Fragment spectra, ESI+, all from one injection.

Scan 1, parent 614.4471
81.0700 32 <C6H9+>
85.0650 23 <C5H9O+>
93.0699 25 <C7H9+>
95.0490 25 <C6H7O+>
95.0856 41 <C7H11+>
97.0648 18 <C6H9O+>
105.0699 22 <C8H9+>
107.0856 32 <C8H11+>
109.0650 19 <C7H9O+>
109.1014 32 <C8H13+>
115.0866 31
119.0856 27 <C9H11+>
121.1011 27
123.1171 16 <C9H15+>
125.0960 24 <C8H13O+>
131.0854 19 <C10H11+>
133.1012 25
135.0804 18
145.1012 24
147.0804 16 <C10H11O+>
147.1168 20 <C11H15+>
149.0961 18 <C10H13O+>
157.1011 18 <C12H13+>
159.1171 19 <C12H15+>
163.1117 15 <C11H15O+>
227.2006 100 <C14H27O2+>
236.1492 20 <C10H22NO5+>
550.4283 47
Assignment: Composition C30H64NO11+; not identified further. Estimated probability 0.97. tR 10.6 min.

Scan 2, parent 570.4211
81.0701 11 <C6H9+>
85.0285 6 <C4H5O2+>
85.0650 4 <C5H9O+>
89.0598 8 <C4H9O2+>
93.0700 5 <C7H9+>
95.0491 6 <C6H7O+>
95.0856 10 <C7H11+>
105.0701 5 <C8H9+>
107.0855 8 <C8H11+>
109.0648 4
109.1013 7 <C8H13+>
115.0864 7
119.0856 8 <C9H11+>
121.1011 6
125.0960 4
131.0856 5 <C10H11+>
133.0862 6
133.1012 6
135.0804 5
135.1170 5 <C10H15+>
143.0858 4
145.1011 6
147.1167 4
157.1012 4
163.1114 5 <C11H15O+>
165.1275 4
227.2006 100 <C14H27O2+>
397.2962 5
Assignment: Likely formula C28H56O10 ([M+NH4]+, ion C28H60NO10+). Estimated probability 0.97. tR 10.6 min.
Candidates for C28H56O10 [M+NH4]+, with the chance of each: CCCCCCCCCCCC(=O)OCCOCCOCCOCCOCCOCCOCCOCCO: 0.49; none of these: 0.51

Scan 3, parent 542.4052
95.0855 13 <C7H11+>
105.0699 21 <C8H9+>
107.0855 35 <C8H11+>
109.1012 31 <C8H13+>
119.0856 14 <C9H11+>
125.0961 26 <C8H13O+>
127.1117 56 <C8H15O+>
133.1011 15
147.1169 16 <C11H15+>
149.0961 36 <C10H13O+>
151.1119 13 <C10H15O+>
155.1067 44 <C9H15O2+>
163.1117 16 <C11H15O+>
165.1275 28 <C11H17O+>
175.1481 32 <C13H19+>
183.1381 25 <C11H19O2+>
193.1587 75 <C13H21O+>
211.1692 100 <C13H23O2+>
215.1433 13 <C15H19O+>
221.1536 33 <C14H21O2+>
281.2116 21 <C17H29O3+>
301.2164 19
319.2270 23
337.2373 17 <C20H33O4+>
453.3365 23 <C30H45O3+ (H11NO4 lost)>
471.3473 57 <C30H47O4+ (H9NO3 lost)>
489.3578 73 <C30H49O5+ (2 H2O + NH3 lost)>
507.3684 73 <C30H51O6+ (H2O + NH3 lost)>
Assignment: Likely formula C30H52O7 ([M+NH4]+, ion C30H56NO7+). Likely class: Prenol lipids. Estimated probability 0.97. tR 10.7 min.

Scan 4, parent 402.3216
79.0544 7 <C6H7+>
81.0700 15 <C6H9+>
83.0857 8 <C6H11+>
85.0650 5 <C5H9O+>
86.0601 8 <C4H8NO+>
93.0699 11 <C7H9+>
95.0855 18 <C7H11+>
97.1012 6 <C7H13+>
102.0549 9 <C4H8NO2+>
105.0699 5 <C8H9+>
107.0855 12 <C8H11+>
109.1012 11 <C8H13+>
119.0855 6 <C9H11+>
121.1011 14
123.1167 5 <C9H15+>
133.1012 5
135.1169 9 <C10H15+>
149.1322 5 <C11H17+>
252.2688 8 <C17H34N+ (C5H10O5 lost)>
264.2685 85 <C18H34N+ (C4H10O5 lost)>
265.2525 22 <C18H33O+ (C4H11NO4 lost)>
282.2790 100 <C18H36NO+ (C4H8O4 lost)>
300.2895 9 <C18H38NO2+ (C4H6O3 lost)>
306.2792 11 <C20H36NO+ (C2H8O4 lost)>
324.2897 29 <C20H38NO2+ (C2H6O3 lost)>
340.3577 7
342.3003 57 <C20H40NO3+ (C2H4O2 lost)>
384.3111 22 <C22H42NO4+ (H2O lost)>
Assignment: Likely formula C22H43NO5 ([M+H]+, ion C22H44NO5+). Estimated probability 1.00. tR 10.8 min.
Candidates for C22H43NO5 [M+H]+, with the chance of each: CCCCCCCCCCCCCCC(OC(C)=O)C(O)C(CO)NC(C)=O: 0.10; CCCCCCCCCCCCCCC(O)C(O)C(CO)N(C(C)=O)C(C)=O: 0.05; [(2R,3S,4R)-2-acetamido-3,4-dihydroxyoctadecyl] acetate, CCCCCCCCCCCCCCC(O)C(O)C(COC(C)=O)NC(C)=O: 0.03; CCCCCCCCCCCCCCC(O)C(OC(C)=O)C(CO)NC(C)=O: 0.03; none of these: 0.79

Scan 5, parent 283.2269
79.0544 27
81.0700 61 <C6H9+>
83.0857 20 <C6H11+>
85.1013 13 <C6H13+ (C11H18O3 lost)>
93.0699 46 <C7H9+ (C10H22O3 lost)>
95.0855 63 <C7H11+ (C10H20O3 lost)>
97.1012 20 <C7H13+ (C10H18O3 lost)>
107.0855 61 <C8H11+ (C9H20O3 lost)>
109.1012 58 <C8H13+ (C9H18O3 lost)>
113.0960 18
119.0856 12
121.1011 90
123.1168 47 <C9H15+ (C8H16O3 lost)>
125.0960 22 <C8H13O+ (C9H18O2 lost)>
133.1010 16
135.0807 12
135.1167 62 <C10H15+ (C7H16O3 lost)>
137.1322 13 <C10H17+ (C7H14O3 lost)>
139.1117 52 <C9H15O+ (C8H16O2 lost)>
145.1011 14
149.1324 28 <C11H17+ (C6H14O3 lost)>
159.1165 12
195.1743 24
205.1951 100
215.1794 27
233.1898 29 <C16H25O+ (CH6O2 lost)>
251.2006 31 <C16H27O2+ (CH4O lost)>
265.2526 19
Assignment: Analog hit: FA 16:1 methyl ester | [M+H]+ | delta +13.9793 | +O -H2. That gives C17H30O3 ([M+H]+). The scaffold is a hypothesis. tR 10.8 min.

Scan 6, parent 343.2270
81.0699 6 <C6H9+>
93.0699 7 <C7H9+>
95.0854 8 <C7H11+>
105.0697 5 <C8H9+>
107.0854 7 <C8H11+>
109.1011 6 <C8H13+>
119.0854 7 <C9H11+>
121.0648 7 <C8H9O+>
121.1011 8
133.1010 8
135.1166 5 <C10H15+>
145.1012 7
147.1166 13 <C11H15+ (C11H16O3 lost)>
155.0701 5 <C8H11O3+ (C14H20 lost)>
157.1014 5 <C12H13+ (C10H18O3 lost)>
159.1167 8 <C12H15+ (C10H16O3 lost)>
161.1326 7 <C12H17+ (C10H14O3 lost)>
171.1166 9 <C13H15+ (C9H16O3 lost)>
173.1324 5 <C13H17+ (C9H14O3 lost)>
185.1325 11 <C14H17+ (C8H14O3 lost)>
187.1481 6 <C14H19+ (C8H12O3 lost)>
189.1272 5 <C13H17O+ (C9H14O2 lost)>
199.1478 14 <C15H19+ (C7H12O3 lost)>
255.2108 6 <C19H27+ (C3H4O3 lost)>
259.1331 9 <C16H19O3+ (C6H12 lost)>
283.2051 11 <C20H27O+ (C2H4O2 lost)>
311.2007 8 <C21H27O2+ (CH4O lost)>
343.2267 100 <C22H31O3+ (precursor)>
Assignment: Composition C22H31O3+; not identified further. Estimated probability 1.00. tR 10.9 min.

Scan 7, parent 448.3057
81.0701 5 <C6H9+>
83.0492 4 <C5H7O+>
83.0856 20 <C6H11+>
95.0855 6 <C7H11+>
107.0855 3
109.1011 5 <C8H13+>
121.1011 4
153.0545 11 <C8H9O3+>
166.0500 3
182.0446 6 <C8H8NO4+>
209.1171 23 <C12H17O3+>
220.0606 8 <C11H10NO4+>
262.1071 4 <C14H16NO4+ (C12H26O lost)>
304.1541 6 <C17H22NO4+ (C9H20O lost)>
360.2168 4 <C21H30NO4+ (C5H12O lost)>
398.2689 8 <C25H36NO3+ (CH6O2 lost)>
416.2793 100 <C25H38NO4+ (CH4O lost)>
Assignment: Composition C26H42NO5+; not identified further. Estimated probability 1.00. tR 10.9 min.

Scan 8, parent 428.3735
76.0396 40
81.0701 94 <C6H9+>
83.0857 42 <C6H11+>
90.0550 35
93.0699 50 <C7H9+>
95.0856 100 <C7H11+>
97.0648 47 <C6H9O+>
97.1013 38 <C7H13+>
99.0806 28 <C6H11O+>
105.0699 33 <C8H9+>
107.0855 64 <C8H11+>
109.1012 94 <C8H13+>
119.0854 41 <C9H11+>
121.1011 58
123.1168 56 <C9H15+>
125.0960 30 <C8H13O+>
133.1015 28
135.1166 48 <C10H15+>
145.1015 27
147.1169 32 <C11H15+>
149.1325 31 <C11H17+>
159.1171 36 <C12H15+>
191.1794 54 <C14H23+>
236.0550 40
347.2594 26
375.3266 43 <C25H43O2+ (2 H2O + NH3 lost)>
393.3372 37 <C25H45O3+ (H2O + NH3 lost)>
396.2174 28
Assignment: Ion formula probably C25H50NO4+. Estimated probability 0.61. tR 10.9 min.

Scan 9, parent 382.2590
89.0597 3
189.1273 4 <C13H17O+ (C8H19NO4 lost)>
221.1535 13 <C14H21O2+ (C7H15NO3 lost)>
247.2050 4
249.1482 13 <C15H21O3+ (C6H15NO2 lost)>
277.2163 6 <C18H29O2+ (C3H7NO3 lost)>
305.2110 100 <C19H29O3+ (C2H7NO2 lost)>
Assignment: Composition C21H36NO5+; not identified further. Estimated probability 1.00. tR 10.9 min.

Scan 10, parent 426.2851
81.0701 8 <C6H9+>
85.1013 36 <C6H13+>
93.0698 4 <C7H9+>
95.0855 8 <C7H11+>
105.0698 5 <C8H9+>
107.0855 8 <C8H11+>
109.1012 6 <C8H13+>
119.0855 4
121.1012 4
123.1169 5 <C9H15+>
124.0734 6
125.0960 4 <C8H13O+>
127.1481 4
133.0647 15 <C9H9O+>
133.1009 4
135.1168 4
147.1168 3
149.0961 5 <C10H13O+>
161.0597 5 <C10H9O2+>
189.1272 5 <C13H17O+>
193.0599 5
193.0858 47 <C11H13O3+>
258.1827 4
319.2267 56 <C20H31O3+ (C3H9NO3 lost)>
385.2460 100 <C20H35NO6+•>
Assignment: Composition C23H40NO6+; not identified further. Estimated probability 0.97. tR 11.0 min.

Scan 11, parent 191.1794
79.0545 4 <C6H7+ (C8H16 lost)>
81.0700 11 <C6H9+ (C8H14 lost)>
83.0857 6 <C6H11+ (C8H12 lost)>
91.0542 3
93.0700 18 <C7H9+ (C7H14 lost)>
95.0493 3
95.0855 64 <C7H11+ (C7H12 lost)>
97.1012 7 <C7H13+ (C7H10 lost)>
105.0698 7 <C8H9+ (C6H14 lost)>
107.0854 24 <C8H11+ (C6H12 lost)>
109.0647 5
109.1011 29 <C8H13+ (C6H10 lost)>
121.0648 4
121.1011 84
123.1170 5 <C9H15+ (C5H8 lost)>
131.0856 5
133.1011 11
135.0806 10
135.1167 51 <C10H15+ (C4H8 lost)>
145.1016 4
149.0959 3
149.1323 14 <C11H17+ (C3H6 lost)>
163.1487 3
173.1326 8
191.1793 100 <C14H23+ (precursor)>
Assignment: Composition C14H23+; not identified further. Estimated probability 1.00. tR 11.0 min.

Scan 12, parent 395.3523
81.0700 59 <C6H9+>
83.0856 73 <C6H11+>
85.0649 30 <C5H9O+>
85.1012 18 <C6H13+>
89.0597 57
93.0699 23 <C7H9+>
95.0855 71 <C7H11+>
97.0648 18 <C6H9O+>
97.1013 26 <C7H13+>
107.0854 35 <C8H11+>
109.1012 63 <C8H13+>
115.0754 38 <C6H11O2+>
119.0854 17 <C9H11+>
121.1011 29
123.1168 26 <C9H15+>
133.0858 22
135.1169 20 <C10H15+>
137.1324 16 <C10H17+>
149.1323 20 <C11H17+>
159.1166 15 <C12H15+>
169.1222 28 <C10H17O2+>
195.1226 40
196.1258 19
251.2009 18 <C16H27O2+ (C9H20O lost)>
253.2160 25 <C16H29O2+ (C9H18O lost)>
377.2859 15
377.3412 100 <C25H45O2+ (H2O lost)>
378.3305 19
Assignment: Composition C25H47O3+; not identified further. Estimated probability 0.98. tR 11.0 min.

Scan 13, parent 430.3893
81.0701 31 <C6H9+>
83.0856 37 <C6H11+>
85.0649 13 <C5H9O+>
93.0701 14 <C7H9+>
95.0855 37 <C7H11+>
97.0648 11 <C6H9O+>
97.1012 14 <C7H13+>
99.0805 11 <C6H11O+>
107.0856 16 <C8H11+>
109.1013 29 <C8H13+>
111.1170 11 <C8H15+>
115.0754 71 <C6H11O2+>
121.1014 15
123.1168 14 <C9H15+>
125.1324 8 <C9H17+>
133.1011 9
135.1170 12 <C10H15+>
147.1165 9 <C11H15+>
149.1329 16 <C11H17+>
169.1224 11 <C10H17O2+>
223.2061 9 <C15H27O+>
245.1743 12 <C13H25O4+ (C12H27N lost)>
251.1995 10
253.2169 10
311.2946 30 <C20H39O2+ (C5H13NO2 lost)>
377.3415 100 <C25H45O2+ (2 H2O + NH3 lost)>
395.3523 11 <C25H47O3+ (H2O + NH3 lost)>
430.3907 9 <C25H52NO4+ (precursor)>
Assignment: Composition C25H52NO4+; not identified further. Estimated probability 0.96. tR 11.0 min.

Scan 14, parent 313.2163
95.0855 4 <C7H11+>
155.0854 5 <C12H11+ (C9H18O2 lost)>
159.1169 8 <C12H15+ (C9H14O2 lost)>
173.1327 5 <C13H17+ (C8H12O2 lost)>
183.1170 3
197.1324 5 <C15H17+ (C6H12O2 lost)>
211.1481 14 <C16H19+ (C5H10O2 lost)>
253.1951 100 <C19H25+ (C2H4O2 lost)>
281.1903 6 <C20H25O+ (CH4O lost)>
313.2163 20 <C21H29O2+ (precursor)>
Assignment: Composition C21H29O2+; not identified further. Likely class: Prenol lipids. Estimated probability 1.00. tR 11.0 min.

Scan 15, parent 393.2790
81.0700 22 <C6H9+>
83.0855 10 <C6H11+>
93.0699 9 <C7H9+>
95.0855 28 <C7H11+>
99.0804 7 <C6H11O+>
107.0855 12 <C8H11+>
109.1012 21 <C8H13+>
111.1168 14 <C8H15+>
119.0854 7 <C9H11+>
121.1012 10
123.1166 12 <C9H15+>
135.1166 9 <C10H15+>
149.1326 6 <C11H17+>
155.0104 6
161.1324 6 <C12H17+>
163.1480 6 <C12H19+>
173.0963 11 <C12H13O+>
199.1115 19 <C14H15O+ (C13H22O lost)>
221.1328 12 <C17H17+ (C10H20O2 lost)>
225.1277 11 <C16H17O+ (C11H20O lost)>
235.1114 8 <C17H15O+ (C10H22O lost)>
237.1272 31 <C17H17O+ (C10H20O lost)>
239.1064 25 <C16H15O2+ (C11H22 lost)>
263.1429 17 <C19H19O+ (C8H18O lost)>
265.1583 14 <C19H21O+ (C8H16O lost)>
281.1532 11 <C19H21O2+ (C8H16 lost)>
375.2686 24 <C27H35O+ (H2O lost)>
393.2787 100 <C27H37O2+ (precursor)>
Assignment: Composition C27H37O2+; not identified further. Estimated probability 0.97. tR 11.1 min.

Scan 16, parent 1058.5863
126.0913 8 <C7H12NO+>
140.1067 10 <C8H14NO+>
144.1018 100 <C7H14NO2+>
154.0863 16 <C8H12NO2+>
158.1175 13 <C8H16NO2+>
168.1019 13 <C9H14NO2+>
172.0968 93 <C8H14NO3+>
186.1124 25 <C9H16NO3+>
244.1180 12 <C11H18NO5+>
258.1335 23 <C12H20NO5+>
272.1492 69 <C13H22NO5+>
286.1648 46 <C14H24NO5+>
297.1807 16 <C15H25N2O4+>
301.1755 8 <C14H25N2O5+>
311.1963 13 <C16H27N2O4+>
315.1913 85 <C15H27N2O5+>
329.2067 46 <C16H29N2O5+>
343.1864 36 <C16H27N2O6+>
357.2021 21 <C17H29N2O6+>
429.2155 7
443.2380 15
457.2536 24
486.2810 23
500.2986 12 <C25H38N7O4+>
628.3420 8
671.3849 8
842.4746 8
1013.5653 15 <C48H81N6O17+ (CH3NO lost)>
Assignment: Likely formula C49H80N6O18 ([M+NH4]+, ion C49H84N7O18+). Likely class: Peptidomimetics. Estimated probability 0.97. tR 11.3 min.

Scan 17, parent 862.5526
81.0703 4 <C6H9+>
83.0856 40 <C6H11+>
85.0648 3
91.0541 4
93.0700 22 <C7H9+>
103.0389 4 <C4H7O3+>
105.0698 4
107.0855 44 <C8H11+>
109.0646 7 <C7H9O+>
111.0804 33 <C7H11O+>
121.1011 81
125.0962 13 <C8H13O+>
129.0910 6 <C7H13O2+>
135.0802 24
139.1116 41 <C9H15O+>
141.0905 5 <C8H13O2+>
149.0961 23 <C10H13O+>
153.0910 77 <C9H13O2+>
167.1067 100 <C10H15O2+>
171.1015 25 <C9H15O3+>
185.1172 51 <C10H17O3+>
213.1487 8 <C12H21O3+>
269.1731 9
273.1697 54 <C14H25O5+>
287.1523 4
287.1852 75 <C15H27O5+>
337.2007 5 <C19H29O5+>
457.2796 3
Assignment: Composition C44H80NO15+; not identified further. Estimated probability 0.93. tR 11.4 min.

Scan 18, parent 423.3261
81.0701 8 <C6H9+>
83.0857 8 <C6H11+>
85.1015 5 <C6H13+>
95.0856 11 <C7H11+>
97.1012 7 <C7H13+>
107.0853 6 <C8H11+>
109.1012 9 <C8H13+>
111.1170 4 <C8H15+>
121.1012 4
123.1168 5 <C9H15+>
171.0802 6 <C12H11O+>
173.0961 18 <C12H13O+>
183.1168 13 <C14H15+>
199.1116 75 <C14H15O+>
209.1322 9 <C16H17+>
213.1271 8 <C15H17O+>
223.1120 8 <C16H15O+>
223.1483 10 <C17H19+>
225.1273 4 <C16H17O+ (C13H26O lost)>
227.1432 8 <C16H19O+ (C13H24O lost)>
237.1274 28 <C17H17O+ (C12H26O lost)>
239.1428 4 <C17H19O+ (C12H24O lost)>
251.1431 13 <C18H19O+ (C11H24O lost)>
264.1508 5
265.1587 31 <C19H21O+ (C10H22O lost)>
377.3198 8 <C28H41+ (CH2O2 lost)>
405.3151 87 <C29H41O+ (H2O lost)>
423.3279 100 <C29H43O2+ (precursor)>
Assignment: Composition C29H43O2+; not identified further. Estimated probability 1.00. tR 11.5 min.

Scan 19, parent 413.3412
81.0700 13 <C6H9+>
83.0857 7 <C6H11+>
95.0855 14 <C7H11+>
97.0648 3 <C6H9O+>
97.1013 9 <C7H13+>
107.0855 5 <C8H11+>
109.1012 8 <C8H13+>
111.1170 4 <C8H15+>
115.0753 3 <C6H11O2+>
121.1006 3
123.1168 6 <C9H15+>
133.1011 3
135.1169 5 <C10H15+>
145.1012 4
147.1169 4 <C11H15+>
149.1328 4 <C11H17+>
159.1178 3
163.1483 3 <C12H19+>
167.1069 4 <C10H15O2+>
173.0966 7 <C12H13O+>
197.1900 13 <C13H25O+>
205.1222 4 <C13H17O2+>
211.2053 4 <C14H27O+>
247.2412 5 <C18H31+ (C10H14O2 lost)>
303.2692 4
381.3165 4
395.3320 8
413.3423 100 <C28H45O2+ (precursor)>
Assignment: Composition C28H45O2+; not identified further. Estimated probability 1.00. tR 11.6 min.
Candidates for C28H44O2 [M+H]+, with the chance of each: 1alpha-hydroxyvitamin D2, C=C1C(=CC=C2CCCC3(C)C2CCC3C(C)C=CC(C)C(C)C)CC(O)CC1O: 0.17; none of these: 0.83

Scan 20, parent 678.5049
84.0809 63 <C5H10N+>
95.0854 10 <C7H11+>
97.1011 8 <C7H13+>
107.0855 6 <C8H11+>
109.1012 20 <C8H13+>
119.0856 6 <C9H11+>
125.0960 5 <C8H13O+>
129.1021 6 <C6H13N2O+>
135.1168 6 <C10H15+>
137.1325 12 <C10H17+>
151.1483 7 <C11H19+>
153.0909 6 <C9H13O2+>
167.1429 8 <C11H19O+>
175.1481 17 <C13H19+>
193.1221 6 <C12H17O2+>
193.1583 6 <C13H21O+>
194.1174 6 <C11H16NO2+>
195.1379 7 <C12H19O2+>
211.1690 11 <C13H23O2+>
231.1740 5 <C16H23O+>
249.1849 22 <C16H25O2+>
267.1955 100 <C16H27O3+>
314.2476 5 <C21H32NO+>
332.2583 10 <C21H34NO2+>
350.2690 20 <C21H36NO3+>
412.3171 10 <C22H42N3O4+>
643.4670 5 <C38H63N2O6+ (H2O + NH3 lost)>
661.4785 46 <C38H65N2O7+ (NH3 lost)>
Assignment: The ion is best explained as C38H68N3O7+. tR 11.7 min.

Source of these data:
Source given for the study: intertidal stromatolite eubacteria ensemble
MS platform: Q Exactive
Study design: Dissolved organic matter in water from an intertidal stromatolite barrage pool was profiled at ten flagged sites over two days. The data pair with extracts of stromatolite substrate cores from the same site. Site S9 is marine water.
Material: pool water (dissolved organic matter)
Method: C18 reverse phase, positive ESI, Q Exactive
Setting: stromatolite barrage pool
Site: S7
Extract: methanol (100%)
Project: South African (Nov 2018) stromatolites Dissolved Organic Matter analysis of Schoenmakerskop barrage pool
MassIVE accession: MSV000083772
